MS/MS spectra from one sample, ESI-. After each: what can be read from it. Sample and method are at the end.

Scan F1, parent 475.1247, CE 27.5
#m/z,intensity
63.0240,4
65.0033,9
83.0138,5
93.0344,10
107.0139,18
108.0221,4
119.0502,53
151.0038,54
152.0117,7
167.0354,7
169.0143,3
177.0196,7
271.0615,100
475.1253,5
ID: C23H23O11-; most likely C23H24O11 as [M-H]-. No structure assigned. Likely class: Flavonoids. Confidence 0.99.
Peaks: 475.1253 C23H23O11- precursor; 271.0615 C15H11O5-; 177.0196 C9H5O4-; 167.0354 C8H7O4-; 119.0502 C8H7O-; 93.0344 C6H5O-; 83.0138 C4H3O2-; 65.0033 C4HO-

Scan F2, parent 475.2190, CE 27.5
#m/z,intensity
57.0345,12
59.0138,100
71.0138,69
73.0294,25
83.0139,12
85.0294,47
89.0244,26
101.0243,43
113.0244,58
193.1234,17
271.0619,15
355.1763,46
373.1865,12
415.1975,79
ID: Composition C22H35O11-; not identified further. Confidence 1.00.
Peaks: 415.1975 C20H31O9- (loss of C2H4O2); 373.1865 C18H29O8-; 355.1763 C18H27O7-; 193.1234 C12H17O2-; 113.0244 C5H5O3-; 101.0243 C4H5O3-; 89.0244 C3H5O3-; 85.0294 C4H5O2-; 83.0139 C4H3O2-; 73.0294 C3H5O2-; 71.0138 C3H3O2-; 59.0138 C2H3O2-; 57.0345 C3H5O-

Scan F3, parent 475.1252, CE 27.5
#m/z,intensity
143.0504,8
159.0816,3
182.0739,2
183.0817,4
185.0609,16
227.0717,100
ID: C23H23O11-; most likely C23H24O11 as [M-H]-. No structure assigned. Likely class: Stilbenes. Confidence 0.97.
Peaks: 227.0717 C14H11O3-; 185.0609 C12H9O2-; 183.0817 C13H11O-; 143.0504 C10H7O-
Chance of each structure for C23H24O11 [M-H]-: O=C(O)CC(=O)OCC1OC(Oc2cc(O)cc(C=Cc3ccc(O)cc3)c2)C(O)C(O)C1O (in silico) (0.15); O=C(O)CC(=O)OCC1OC(Oc2ccc(C=Cc3cc(O)cc(O)c3)cc2)C(O)C(O)C1O (in silico) (0.08); something else (0.77)

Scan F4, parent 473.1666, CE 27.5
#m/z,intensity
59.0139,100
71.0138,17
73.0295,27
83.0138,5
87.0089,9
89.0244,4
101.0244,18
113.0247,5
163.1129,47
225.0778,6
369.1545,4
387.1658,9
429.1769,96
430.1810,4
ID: Composition C21H29O12-; not identified further. Confidence 1.00.
Peaks: 429.1769 C20H29O10- (loss of CO2); 387.1658 C18H27O9- (loss of C3H2O3); 369.1545 C18H25O8-; 163.1129 C11H15O-; 113.0247 C5H5O3-; 101.0244 C4H5O3-; 89.0244 C3H5O3-; 87.0089 C3H3O3-; 83.0138 C4H3O2-; 73.0295 C3H5O2-; 71.0138 C3H3O2-; 59.0139 C2H3O2-

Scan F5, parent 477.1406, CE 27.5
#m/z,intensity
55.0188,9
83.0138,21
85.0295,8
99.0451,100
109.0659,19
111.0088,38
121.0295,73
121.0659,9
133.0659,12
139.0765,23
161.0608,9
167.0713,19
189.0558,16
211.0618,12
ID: Composition C23H25O11-; not identified further. Confidence 0.97.
Peaks: 211.0618 C10H11O5-; 189.0558 C11H9O3-; 167.0713 C9H11O3-; 161.0608 C10H9O2-; 139.0765 C8H11O2-; 133.0659 C9H9O-; 121.0659 C8H9O-; 121.0295 C7H5O2-; 111.0088 C5H3O3-; 109.0659 C7H9O-; 99.0451 C5H7O2-; 85.0295 C4H5O2-; 83.0138 C4H3O2-; 55.0188 C3H3O-

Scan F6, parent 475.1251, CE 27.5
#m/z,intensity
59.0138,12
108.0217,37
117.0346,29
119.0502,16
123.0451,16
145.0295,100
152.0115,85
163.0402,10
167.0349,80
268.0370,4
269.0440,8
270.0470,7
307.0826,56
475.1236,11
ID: Composition C23H23O11-; not identified further. Likely class: Tannins. Confidence 1.00.
Peaks: 475.1236 C23H23O11- precursor; 307.0826 C15H15O7-; 167.0349 C8H7O4-; 163.0402 C9H7O3-; 152.0115 C7H4O4-•; 145.0295 C9H5O2-; 123.0451 C7H7O2-; 119.0502 C8H7O-; 117.0346 C8H5O-; 108.0217 C6H4O2-•; 59.0138 C2H3O2-

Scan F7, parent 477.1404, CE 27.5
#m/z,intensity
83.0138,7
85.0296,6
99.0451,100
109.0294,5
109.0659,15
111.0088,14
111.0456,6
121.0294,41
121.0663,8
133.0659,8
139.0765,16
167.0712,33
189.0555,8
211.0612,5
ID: Composition C23H25O11-; not identified further. Confidence 0.97.
Peaks: 211.0612 C10H11O5-; 189.0555 C11H9O3-; 167.0712 C9H11O3-; 139.0765 C8H11O2-; 133.0659 C9H9O-; 121.0663 C8H9O-; 121.0294 C7H5O2-; 111.0456 C6H7O2-; 111.0088 C5H3O3-; 109.0659 C7H9O-; 109.0294 C6H5O2-; 99.0451 C5H7O2-; 85.0296 C4H5O2-; 83.0138 C4H3O2-

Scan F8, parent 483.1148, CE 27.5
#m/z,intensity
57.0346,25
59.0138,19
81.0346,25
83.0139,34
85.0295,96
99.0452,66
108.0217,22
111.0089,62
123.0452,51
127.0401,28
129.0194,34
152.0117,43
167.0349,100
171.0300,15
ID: C21H23O13-; most likely C21H24O13 as [M-H]-. No structure assigned. Confidence 0.99.
Peaks: 171.0300 C7H7O5-; 167.0349 C8H7O4-; 152.0117 C7H4O4-•; 129.0194 C5H5O4-; 127.0401 C6H7O3-; 123.0452 C7H7O2-; 111.0089 C5H3O3-; 108.0217 C6H4O2-•; 99.0452 C5H7O2-; 85.0295 C4H5O2-; 83.0139 C4H3O2-; 81.0346 C5H5O-; 59.0138 C2H3O2-; 57.0346 C3H5O-

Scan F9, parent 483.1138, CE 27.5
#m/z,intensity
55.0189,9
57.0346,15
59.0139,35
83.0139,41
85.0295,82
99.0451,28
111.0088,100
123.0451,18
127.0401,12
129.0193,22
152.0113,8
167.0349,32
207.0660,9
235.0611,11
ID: C21H23O13-; most likely C21H24O13 as [M-H]-. No structure assigned. Confidence 0.99.
Peaks: 235.0611 C12H11O5-; 207.0660 C11H11O4-; 167.0349 C8H7O4-; 129.0193 C5H5O4-; 127.0401 C6H7O3-; 123.0451 C7H7O2-; 111.0088 C5H3O3-; 99.0451 C5H7O2-; 85.0295 C4H5O2-; 83.0139 C4H3O2-; 59.0139 C2H3O2-; 57.0346 C3H5O-; 55.0189 C3H3O-

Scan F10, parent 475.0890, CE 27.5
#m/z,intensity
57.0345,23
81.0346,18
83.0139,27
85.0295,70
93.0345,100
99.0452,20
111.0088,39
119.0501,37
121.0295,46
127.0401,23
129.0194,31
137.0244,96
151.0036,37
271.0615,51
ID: C22H19O12-; most likely C22H20O12 as [M-H]-. No structure assigned. Confidence 0.96.
Peaks: 271.0615 C15H11O5-; 137.0244 C7H5O3-; 129.0194 C5H5O4-; 127.0401 C6H7O3-; 121.0295 C7H5O2-; 119.0501 C8H7O-; 111.0088 C5H3O3-; 99.0452 C5H7O2-; 93.0345 C6H5O-; 85.0295 C4H5O2-; 83.0139 C4H3O2-; 81.0346 C5H5O-; 57.0345 C3H5O-

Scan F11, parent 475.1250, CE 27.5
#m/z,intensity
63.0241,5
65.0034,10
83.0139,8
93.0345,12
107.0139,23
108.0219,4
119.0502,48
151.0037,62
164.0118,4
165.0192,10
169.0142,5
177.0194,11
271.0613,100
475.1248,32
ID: C23H23O11-; most likely C23H24O11 as [M-H]-. No structure assigned. Likely class: Flavonoids. Confidence 0.99.
Peaks: 475.1248 C23H23O11- precursor; 271.0613 C15H11O5-; 177.0194 C9H5O4-; 169.0142 C7H5O5-; 165.0192 C8H5O4-; 119.0502 C8H7O-; 93.0345 C6H5O-; 83.0139 C4H3O2-; 65.0034 C4HO-; 63.0241 C5H3-

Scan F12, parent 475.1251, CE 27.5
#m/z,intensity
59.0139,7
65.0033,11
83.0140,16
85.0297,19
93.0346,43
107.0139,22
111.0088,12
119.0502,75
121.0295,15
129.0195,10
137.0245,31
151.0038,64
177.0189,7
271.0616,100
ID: C23H23O11-; most likely C23H24O11 as [M-H]-. No structure assigned. Likely class: Flavonoids. Confidence 0.96.
Peaks: 271.0616 C15H11O5-; 177.0189 C9H5O4-; 137.0245 C7H5O3-; 129.0195 C5H5O4-; 121.0295 C7H5O2-; 119.0502 C8H7O-; 111.0088 C5H3O3-; 93.0346 C6H5O-; 85.0297 C4H5O2-; 83.0140 C4H3O2-; 65.0033 C4HO-; 59.0139 C2H3O2-

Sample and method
Study organism: Glycine max
MS platform: Q Exactive
Project: Reference metabolome of Glycine max, several tissues, redundant spectra removed
